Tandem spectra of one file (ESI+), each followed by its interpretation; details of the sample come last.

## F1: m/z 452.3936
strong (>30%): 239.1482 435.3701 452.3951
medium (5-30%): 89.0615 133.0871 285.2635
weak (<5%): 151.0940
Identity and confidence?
C24H54NO6+; most likely C24H50O6 as [M+NH4]+. No structure assigned. Likely class: Organooxygen compounds. tR 2.5 min.
Ranked candidates for C24H50O6 [M+NH4]+: CCCCCCCCCCCCCCOCCOCCOCCOCCOCCO, p=43% | CCCCCCCCCCCCC(C)OCCOCCOCCOCCOCCO (in silico), p=5% | none of these, p=52%
Assigned peaks: 452.3951: precursor | 435.3701: C24H51O6+ loss of NH3 | 239.1482: C10H23O6+

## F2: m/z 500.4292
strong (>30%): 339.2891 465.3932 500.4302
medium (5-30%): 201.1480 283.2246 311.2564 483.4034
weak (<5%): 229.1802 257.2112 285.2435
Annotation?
DG 8:0_18:1, C29H54O5, [M+NH4]+; diacylglycerol by its class-specific fragments. tR 5.4 min.
Assigned peaks: 500.4302: precursor | 483.4034: C29H55O5+ loss of NH3 | 465.3932: C29H53O4+ loss of H2O + NH3 | 339.2891: C21H39O3+ loss of C8H19NO2 | 311.2564: C19H35O3+ loss of C10H23NO2 | 285.2435: C17H33O3+ | 257.2112: C15H29O3+ | 229.1802: C13H25O3+ | 201.1480: C11H21O3+

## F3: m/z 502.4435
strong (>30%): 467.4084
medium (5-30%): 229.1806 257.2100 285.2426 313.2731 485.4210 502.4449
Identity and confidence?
C29H60NO5+; most likely C29H56O5 as [M+NH4]+. No structure assigned. tR 6.0 min.
Assigned peaks: 502.4449: precursor | 485.4210: C29H57O5+ loss of NH3 | 467.4084: C29H55O4+ loss of H2O + NH3 | 313.2731: C19H37O3+ loss of C10H23NO2 | 285.2426: C17H33O3+ | 257.2100: C15H29O3+ | 229.1806: C13H25O3+

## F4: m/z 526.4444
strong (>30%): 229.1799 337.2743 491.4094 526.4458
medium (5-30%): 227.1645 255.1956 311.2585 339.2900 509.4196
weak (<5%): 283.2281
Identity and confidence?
DG 10:0_18:2, C31H56O5, [M+NH4]+; diacylglycerol by its class-specific fragments. tR 5.6 min.
Assigned peaks: 526.4458: precursor | 509.4196: C31H57O5+ loss of NH3 | 491.4094: C31H55O4+ loss of H2O + NH3 | 339.2900: C21H39O3+ loss of C10H21NO2 | 337.2743: C21H37O3+ loss of C10H23NO2 | 311.2585: C19H35O3+ | 283.2281: C17H31O3+ | 255.1956: C15H27O3+ | 229.1799: C13H25O3+ | 227.1645: C13H23O3+

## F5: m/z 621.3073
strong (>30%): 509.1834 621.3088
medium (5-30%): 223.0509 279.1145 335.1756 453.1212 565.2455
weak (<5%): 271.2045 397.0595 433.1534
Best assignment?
C33H51O7P2+; most likely C33H50O7P2 as [M+H]+. No structure assigned. tR 4.5 min.
Ranked candidates for C33H50O7P2 [M+H]+: CC(C)(C)c1ccc(OP2OCC3(CO2)COP(=O)(Oc2ccc(C(C)(C)C)cc2C(C)(C)C)OC3)c(C(C)(C)C)c1, p=30% | CC(C)(C)c1ccc(OP2(=O)OCC3(CO2)COP(=O)(c2ccc(C(C)(C)C)cc2C(C)(C)C)OC3)c(C(C)(C)C)c1 (in silico), p=4% | none of these, p=66%
Assigned peaks: 621.3088: precursor | 565.2455: C29H43O7P2+ loss of C4H8 | 509.1834: C25H35O7P2+ loss of C8H16 | 453.1212: C21H27O7P2+ loss of C12H24 | 433.1534: C19H31O7P2+ loss of C14H20 | 397.0595: C17H19O7P2+ | 279.1145: C15H20O3P+ | 271.2045: C19H27O+

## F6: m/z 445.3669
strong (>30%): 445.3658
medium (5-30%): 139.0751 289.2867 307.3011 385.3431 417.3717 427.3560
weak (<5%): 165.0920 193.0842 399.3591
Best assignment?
Composition C29H49O3+; not identified further. tR 5.8 min.
Assigned peaks: 445.3658: precursor | 427.3560: C29H47O2+ loss of H2O | 417.3717: C28H49O2+ loss of CO | 307.3011: C21H39O+ loss of C8H10O2 | 165.0920: C10H13O2+ | 139.0751: C8H11O2+

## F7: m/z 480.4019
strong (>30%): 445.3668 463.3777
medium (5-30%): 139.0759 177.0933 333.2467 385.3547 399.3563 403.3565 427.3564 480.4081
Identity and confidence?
Composition C29H54NO4+; not identified further. tR 5.4 min.
Assigned peaks: 480.4081: precursor | 463.3777: C29H51O4+ loss of NH3 | 445.3668: C29H49O3+ loss of H2O + NH3 | 427.3564: C29H47O2+ loss of 2 H2O + NH3 | 403.3565: C27H47O2+ loss of C2H7NO2 | 139.0759: C8H11O2+

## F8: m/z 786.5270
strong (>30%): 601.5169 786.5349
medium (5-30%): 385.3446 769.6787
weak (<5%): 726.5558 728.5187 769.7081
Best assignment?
Level 3: PS 36:3 | C42H76NO10P | [M+H]+. tR 5.7 min.
Assigned peaks: 786.5349: precursor | 601.5169: C39H69O4+ loss of C3H8NO6P | 385.3446: C27H45O+

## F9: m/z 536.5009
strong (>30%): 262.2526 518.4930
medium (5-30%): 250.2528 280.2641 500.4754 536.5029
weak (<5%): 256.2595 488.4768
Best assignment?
C34H66NO3+; most likely C34H65NO3 as [M+H]+. No structure assigned. Likely class: Sphingolipids. tR 6.2 min.
Assigned peaks: 536.5029: precursor | 518.4930: C34H64NO2+ loss of H2O | 280.2641: C18H34NO+ | 262.2526: C18H32N+ | 250.2528: C17H32N+

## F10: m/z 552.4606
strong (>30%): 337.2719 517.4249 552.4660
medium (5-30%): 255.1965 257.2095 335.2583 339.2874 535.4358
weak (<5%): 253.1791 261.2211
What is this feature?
Level 3: DG 30:3 | C33H58O5 | [M+NH4]+. tR 5.9 min.
Assigned peaks: 552.4660: precursor | 535.4358: C33H59O5+ loss of NH3 | 517.4249: C33H57O4+ loss of H2O + NH3 | 339.2874: C21H39O3+ | 337.2719: C21H37O3+ | 335.2583: C21H35O3+ | 255.1965: C15H27O3+

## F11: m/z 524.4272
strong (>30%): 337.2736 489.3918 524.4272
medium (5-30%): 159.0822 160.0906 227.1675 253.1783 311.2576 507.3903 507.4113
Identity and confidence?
Level 4: C31H58NO5+. tR 5.1 min.
Assigned peaks: 524.4272: precursor | 489.3918: C31H53O4+ loss of H2O + NH3 | 337.2736: C21H37O3+ loss of C10H21NO2 | 311.2576: C19H35O3+ | 253.1783: C15H25O3+ | 227.1675: C16H21N+•

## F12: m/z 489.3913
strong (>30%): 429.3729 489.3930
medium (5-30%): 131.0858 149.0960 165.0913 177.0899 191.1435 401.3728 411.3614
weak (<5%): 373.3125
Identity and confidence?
Composition C31H53O4+; not identified further. tR 5.6 min.
Assigned peaks: 489.3930: precursor | 429.3729: C29H49O2+ loss of C2H4O2 | 411.3614: C29H47O+ loss of C2H6O3 | 373.3125: C25H41O2+ loss of C6H12O2 | 191.1435: C13H19O+ | 165.0913: C10H13O2+ | 149.0960: C10H13O+ | 131.0858: C10H11+

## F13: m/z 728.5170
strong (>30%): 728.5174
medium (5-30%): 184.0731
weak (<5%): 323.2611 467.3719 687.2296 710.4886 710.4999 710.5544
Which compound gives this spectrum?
Level 3: PC 32:3 | C40H74NO8P | [M+H]+. Only the total of carbons and double bonds is known. tR 5.0 min.
Assigned peaks: 728.5174: precursor | 467.3719: C28H51O5+ | 184.0731: C5H15NO4P+

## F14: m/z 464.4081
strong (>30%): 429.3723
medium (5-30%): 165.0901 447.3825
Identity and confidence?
Composition C29H54NO3+; not identified further. tR 5.4 min.
Assigned peaks: 447.3825: C29H51O3+ loss of NH3 | 429.3723: C29H49O2+ loss of H2O + NH3 | 165.0901: C10H13O2+

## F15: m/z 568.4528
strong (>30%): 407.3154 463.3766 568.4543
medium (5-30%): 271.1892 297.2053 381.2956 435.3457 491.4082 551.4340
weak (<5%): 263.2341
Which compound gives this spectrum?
Level 3: TG 30:2 | C33H58O6 | [M+NH4]+. tR 6.2 min.
Assigned peaks: 568.4543: precursor | 551.4340: C33H59O6+ loss of NH3 | 491.4082: C31H55O4+ loss of C2H7NO2 | 463.3766: C29H51O4+ loss of C4H11NO2 | 435.3457: C27H47O4+ loss of C6H15NO2 | 407.3154: C25H43O4+ loss of C8H19NO2 | 297.2053: C17H29O4+ | 271.1892: C15H27O4+

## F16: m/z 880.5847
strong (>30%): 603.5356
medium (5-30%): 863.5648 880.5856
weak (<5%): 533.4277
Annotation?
Level 3: PI 36:2 | C45H83O13P | [M+NH4]+. tR 5.9 min.
Assigned peaks: 880.5856: precursor | 863.5648: C45H84O13P+ loss of NH3 | 603.5356: C39H71O4+

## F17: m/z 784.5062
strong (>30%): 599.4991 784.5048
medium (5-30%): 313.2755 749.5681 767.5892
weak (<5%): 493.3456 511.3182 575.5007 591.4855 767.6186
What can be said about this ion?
Fragments are those of a phosphatidylserine. Mass fits PS 36:4, C42H74NO10P, as [M+H]+. tR 5.4 min.
Assigned peaks: 784.5048: precursor | 575.5007: C37H67O4+ | 511.3182: C28H48O6P+ | 493.3456: C29H50O4P+ | 313.2755: C19H37O3+

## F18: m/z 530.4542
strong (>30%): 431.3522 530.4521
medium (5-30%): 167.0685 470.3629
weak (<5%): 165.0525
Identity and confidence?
Composition C34H60NO3+; not identified further. tR 5.3 min.
Assigned peaks: 530.4521: precursor | 431.3522: C28H47O3+ loss of C6H13N

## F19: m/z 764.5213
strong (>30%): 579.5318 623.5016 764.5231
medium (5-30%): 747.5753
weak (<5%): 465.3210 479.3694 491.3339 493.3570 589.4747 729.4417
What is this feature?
phosphatidylethanolamine; PE 38:6; C43H74NO8P; [M+H]+. tR 6.2 min.
Assigned peaks: 764.5231: precursor | 589.4747: C37H66O3P+ loss of C6H9NO5 | 579.5318: C37H71O4+ loss of C6H4NO4P

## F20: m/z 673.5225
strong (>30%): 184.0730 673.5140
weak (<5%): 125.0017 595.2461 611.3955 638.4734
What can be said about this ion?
Lipid: SM 32:2;O2 (C37H73N2O6P, [M+H]+). tR 4.4 min.
Assigned peaks: 184.0730: C5H15NO4P+

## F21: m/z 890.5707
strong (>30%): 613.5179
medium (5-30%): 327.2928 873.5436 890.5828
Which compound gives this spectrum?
Level 3: PI 37:4 | C46H81O13P | [M+NH4]+. tR 5.7 min.
Assigned peaks: 890.5828: precursor | 613.5179: C40H69O4+

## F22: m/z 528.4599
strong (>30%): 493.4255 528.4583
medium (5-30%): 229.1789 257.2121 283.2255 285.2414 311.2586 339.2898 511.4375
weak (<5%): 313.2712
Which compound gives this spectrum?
DG 28:1, C31H58O5, [M+NH4]+; diacylglycerol by its class-specific fragments. tR 6.1 min.
Assigned peaks: 528.4583: precursor | 511.4375: C31H59O5+ loss of NH3 | 493.4255: C31H57O4+ loss of H2O + NH3 | 339.2898: C21H39O3+ loss of C10H23NO2 | 311.2586: C19H35O3+ | 285.2414: C17H33O3+ | 283.2255: C17H31O3+ | 257.2121: C15H29O3+ | 229.1789: C13H25O3+

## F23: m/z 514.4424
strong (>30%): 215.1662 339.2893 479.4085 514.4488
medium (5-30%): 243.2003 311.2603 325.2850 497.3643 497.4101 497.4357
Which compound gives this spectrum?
Composition C30H60NO5+; not identified further. Likely class: Glycerolipids. tR 5.8 min.
Assigned peaks: 514.4488: precursor | 479.4085: C30H55O4+ loss of H2O + NH3 | 339.2893: C21H39O3+ loss of C9H21NO2 | 311.2603: C19H35O3+ | 215.1662: C15H21N+•

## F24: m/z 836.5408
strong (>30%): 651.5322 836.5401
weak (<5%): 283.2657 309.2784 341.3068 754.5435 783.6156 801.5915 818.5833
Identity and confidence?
Lipid: PS 40:6 (C46H78NO10P, [M+H]+). tR 5.9 min.

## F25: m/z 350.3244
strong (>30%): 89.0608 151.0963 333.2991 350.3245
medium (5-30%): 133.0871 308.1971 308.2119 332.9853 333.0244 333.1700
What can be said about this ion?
C19H44NO4+; most likely C19H40O4 as [M+NH4]+. No structure assigned. Likely class: Organooxygen compounds. tR 2.2 min.
Ranked candidates for C19H40O4 [M+NH4]+: 2-[2-(2-tridecoxyethoxy)ethoxy]ethanol, CCCCCCCCCCCCCOCCOCCOCCO, p=50% | none of these, p=50%
Assigned peaks: 350.3245: precursor | 333.2991: C19H41O4+ loss of NH3 | 151.0963: C6H15O4+ loss of C13H29N

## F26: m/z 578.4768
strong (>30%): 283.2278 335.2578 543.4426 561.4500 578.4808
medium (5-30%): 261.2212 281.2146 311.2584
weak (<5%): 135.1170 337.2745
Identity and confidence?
DG 14:1_18:3, C35H60O5, [M+NH4]+; diacylglycerol by its class-specific fragments. tR 6.0 min.
Assigned peaks: 578.4808: precursor | 561.4500: C35H61O5+ loss of NH3 | 543.4426: C35H59O4+ loss of H2O + NH3 | 337.2745: C21H37O3+ | 335.2578: C21H35O3+ | 311.2584: C19H35O3+ | 283.2278: C17H31O3+ | 281.2146: C20H27N+• | 261.2212: C18H29O+ | 135.1170: C10H15+

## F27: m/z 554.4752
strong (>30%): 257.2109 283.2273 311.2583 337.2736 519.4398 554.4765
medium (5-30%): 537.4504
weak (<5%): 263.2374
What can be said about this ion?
Level 3: DG 30:2 | C33H60O5 | [M+NH4]+. tR 6.2 min.
Assigned peaks: 554.4765: precursor | 537.4504: C33H61O5+ loss of NH3 | 519.4398: C33H59O4+ loss of H2O + NH3 | 337.2736: C21H37O3+ | 311.2583: C19H35O3+ | 283.2273: C17H31O3+ | 257.2109: C15H29O3+

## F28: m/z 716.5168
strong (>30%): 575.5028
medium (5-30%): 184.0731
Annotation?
Composition C39H75NO8P+; not identified further. Likely class: Glycerophospholipids. tR 6.2 min.
Assigned peaks: 575.5028: C37H67O4+ loss of C2H8NO4P | 184.0731: C5H15NO4P+

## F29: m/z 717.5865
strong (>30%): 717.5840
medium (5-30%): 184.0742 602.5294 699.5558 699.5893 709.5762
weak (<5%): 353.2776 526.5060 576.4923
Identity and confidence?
Fragments are those of a sphingomyelin. Mass fits SM 35:1;O2, C40H81N2O6P, as [M+H]+. tR 5.6 min.
Assigned peaks: 717.5840: precursor | 602.5294: C35H73NO4P+ loss of C5H9NO2 | 184.0742: C5H15NO4P+

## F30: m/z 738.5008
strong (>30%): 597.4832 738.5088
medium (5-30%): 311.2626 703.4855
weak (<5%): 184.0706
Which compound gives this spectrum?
PE 36:5, C41H72NO8P, [M+H]+; phosphatidylethanolamine by its class-specific fragments. tR 5.7 min.

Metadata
Sample origin: Homo sapiens
Treatment: vehicle control (untreated)
Material: white adipose tissue
Method: positive ion mode
Title: Metabolomics Workbench ST000675 - GNPS - Effects of rosiglitazone treatment on lipid composition
Tags: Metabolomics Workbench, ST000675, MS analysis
